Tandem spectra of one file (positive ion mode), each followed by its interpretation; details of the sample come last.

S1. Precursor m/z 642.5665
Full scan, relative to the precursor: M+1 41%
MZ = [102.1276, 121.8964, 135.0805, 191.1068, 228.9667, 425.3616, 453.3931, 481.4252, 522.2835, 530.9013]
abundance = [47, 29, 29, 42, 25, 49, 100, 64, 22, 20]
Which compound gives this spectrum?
Ion formula C38H76NO6+; adduct and structure open. Likely class: Glycerolipids. Eluted at 10.9 min. CE 23.
Peak formulas, by exact mass: 481.4252 C30H57O4+ | 453.3931 C28H53O4+ | 425.3616 C26H49O4+ | 191.1068 C12H15O2+ | 135.0805 C9H11O+

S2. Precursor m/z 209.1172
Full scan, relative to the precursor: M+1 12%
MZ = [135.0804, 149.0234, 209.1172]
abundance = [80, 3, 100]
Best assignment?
Ion formula C12H17O3+; adduct and structure open. Eluted at 10.7 min. CE 23.
Peak formulas, by exact mass: 209.1172 C12H17O3+ precursor | 135.0804 C9H11O+ (loss of C3H6O2)

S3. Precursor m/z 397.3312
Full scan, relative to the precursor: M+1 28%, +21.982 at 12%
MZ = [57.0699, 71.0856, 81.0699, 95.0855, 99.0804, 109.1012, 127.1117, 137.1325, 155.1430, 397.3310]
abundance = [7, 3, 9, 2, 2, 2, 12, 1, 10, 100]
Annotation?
Ion formula C24H45O4+; adduct and structure open. Likely class: Fatty Acyls. Possibly formed in the source. Eluted at 10.8 min. CE 23.
Peak formulas, by exact mass: 397.3310 C24H45O4+ precursor | 155.1430 C10H19O+ | 137.1325 C10H17+ | 127.1117 C8H15O+ | 109.1012 C8H13+ | 99.0804 C6H11O+ | 95.0855 C7H11+ | 81.0699 C6H9+ | 71.0856 C5H11+ | 57.0699 C4H9+

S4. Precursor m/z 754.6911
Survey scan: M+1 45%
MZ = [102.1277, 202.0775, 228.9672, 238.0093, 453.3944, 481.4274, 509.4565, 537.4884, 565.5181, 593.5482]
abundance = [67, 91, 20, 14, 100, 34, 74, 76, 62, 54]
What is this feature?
Ion formula C46H92NO6+; adduct and structure open. Likely class: Glycerolipids. Eluted at 10.8 min. CE 23.
Peak formulas, by exact mass: 593.5482 C38H73O4+ | 565.5181 C36H69O4+ | 537.4884 C34H65O4+ | 509.4565 C32H61O4+ | 453.3944 C28H53O4+

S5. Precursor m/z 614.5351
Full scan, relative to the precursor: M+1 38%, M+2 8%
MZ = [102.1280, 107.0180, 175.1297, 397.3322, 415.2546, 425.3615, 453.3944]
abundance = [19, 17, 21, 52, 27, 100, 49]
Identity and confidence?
Ion formula C36H72NO6+; adduct and structure open. Likely class: Glycerolipids. Eluted at 10.7 min. CE 23.
Peak formulas, by exact mass: 453.3944 C28H53O4+ | 425.3615 C26H49O4+ | 397.3322 C24H45O4+

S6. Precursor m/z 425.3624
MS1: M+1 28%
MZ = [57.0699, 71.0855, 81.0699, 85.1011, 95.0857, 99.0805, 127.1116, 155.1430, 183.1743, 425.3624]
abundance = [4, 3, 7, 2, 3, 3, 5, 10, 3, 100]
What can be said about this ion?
Ion formula C26H49O4+; adduct and structure open. Eluted at 10.8 min. CE 23.
Peak formulas, by exact mass: 425.3624 C26H49O4+ precursor | 183.1743 C12H23O+ | 155.1430 C10H19O+ | 127.1116 C8H15O+ | 99.0805 C6H11O+ | 95.0857 C7H11+ | 85.1011 C6H13+ | 81.0699 C6H9+ | 71.0855 C5H11+ | 57.0699 C4H9+

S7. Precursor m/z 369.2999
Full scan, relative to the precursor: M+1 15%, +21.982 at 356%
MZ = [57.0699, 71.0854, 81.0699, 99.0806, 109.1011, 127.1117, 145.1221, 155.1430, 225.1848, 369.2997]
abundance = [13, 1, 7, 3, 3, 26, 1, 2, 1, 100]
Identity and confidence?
Ion formula C22H41O4+; adduct and structure open. Likely class: Fatty Acyls. Possibly formed in the source. Eluted at 10.9 min. CE 23.
Peak formulas, by exact mass: 369.2997 C22H41O4+ precursor | 225.1848 C14H25O2+ | 155.1430 C10H19O+ | 145.1221 C8H17O2+ | 127.1117 C8H15O+ | 109.1011 C8H13+ | 99.0806 C6H11O+ | 81.0699 C6H9+ | 71.0854 C5H11+ | 57.0699 C4H9+

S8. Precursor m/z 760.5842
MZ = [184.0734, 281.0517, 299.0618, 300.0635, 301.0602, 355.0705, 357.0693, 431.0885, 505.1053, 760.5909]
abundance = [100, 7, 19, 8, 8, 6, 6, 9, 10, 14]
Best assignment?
Ion C42H83NO8P+, likely [M+H]+ of C42H82NO8P; structure open. Eluted at 10.8 min. CE 23.
Peak formulas, by exact mass: 760.5909 C42H83NO8P+ precursor | 184.0734 C5H15NO4P+

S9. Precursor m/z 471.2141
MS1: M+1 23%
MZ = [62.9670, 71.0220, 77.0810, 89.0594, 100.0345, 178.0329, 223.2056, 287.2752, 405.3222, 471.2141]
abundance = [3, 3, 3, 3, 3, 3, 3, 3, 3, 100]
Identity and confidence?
No annotation. Eluted at 10.7 min. CE 23.

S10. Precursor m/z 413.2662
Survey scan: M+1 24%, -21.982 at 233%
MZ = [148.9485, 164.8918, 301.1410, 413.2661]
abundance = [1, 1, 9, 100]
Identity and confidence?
Ion formula C24H38NaO4+; adduct and structure open. Likely class: Benzene and substituted derivatives. Eluted at 10.9 min. CE 23.
Ranked candidates for C24H38O4 [M+Na]+: 0.37 Dioctyl Phthalate, CCCCCCCCOC(=O)c1ccccc1C(=O)OCCCCCCCC | 0.11 Diisooctyl phthalate, CC(C)CCCCCOC(=O)c1ccccc1C(=O)OCCCCCC(C)C | 0.52 something else
Peak formulas, by exact mass: 413.2661 C24H38NaO4+ precursor | 301.1410 C16H22NaO4+

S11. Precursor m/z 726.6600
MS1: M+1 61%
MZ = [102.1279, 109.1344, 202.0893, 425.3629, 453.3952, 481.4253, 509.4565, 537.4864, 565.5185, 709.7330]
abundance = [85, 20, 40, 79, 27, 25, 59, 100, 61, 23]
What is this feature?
Ion formula C44H88NO6+; adduct and structure open. Likely class: Glycerolipids. Eluted at 10.8 min. CE 23.
Peak formulas, by exact mass: 565.5185 C36H69O4+ | 537.4864 C34H65O4+ | 509.4565 C32H61O4+ | 481.4253 C30H57O4+ | 453.3952 C28H53O4+ | 425.3629 C26H49O4+

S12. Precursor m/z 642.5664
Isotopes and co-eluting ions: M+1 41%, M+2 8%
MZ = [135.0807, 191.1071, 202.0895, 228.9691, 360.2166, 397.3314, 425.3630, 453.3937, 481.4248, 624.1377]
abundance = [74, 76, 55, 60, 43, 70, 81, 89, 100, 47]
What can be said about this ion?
Ion formula C38H76NO6+; adduct and structure open. Likely class: Glycerolipids. Eluted at 10.8 min. CE 23.
Peak formulas, by exact mass: 481.4248 C30H57O4+ | 453.3937 C28H53O4+ | 425.3630 C26H49O4+ | 397.3314 C24H45O4+ | 191.1071 C12H15O2+ | 135.0807 C9H11O+

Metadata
Organism: Homo sapiens
Mass spectrometer: Thermo Orbitrap Exploris 240
Preparation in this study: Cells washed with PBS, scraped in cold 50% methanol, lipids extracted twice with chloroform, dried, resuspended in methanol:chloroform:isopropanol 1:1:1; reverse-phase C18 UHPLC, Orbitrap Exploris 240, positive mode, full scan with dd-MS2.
Run details: treatment: HCMV infection (TB40/E-GFP); time: 48 hours post infection; strain: HFF-hTERT fibroblasts; material: cultured fibroblast cells
Data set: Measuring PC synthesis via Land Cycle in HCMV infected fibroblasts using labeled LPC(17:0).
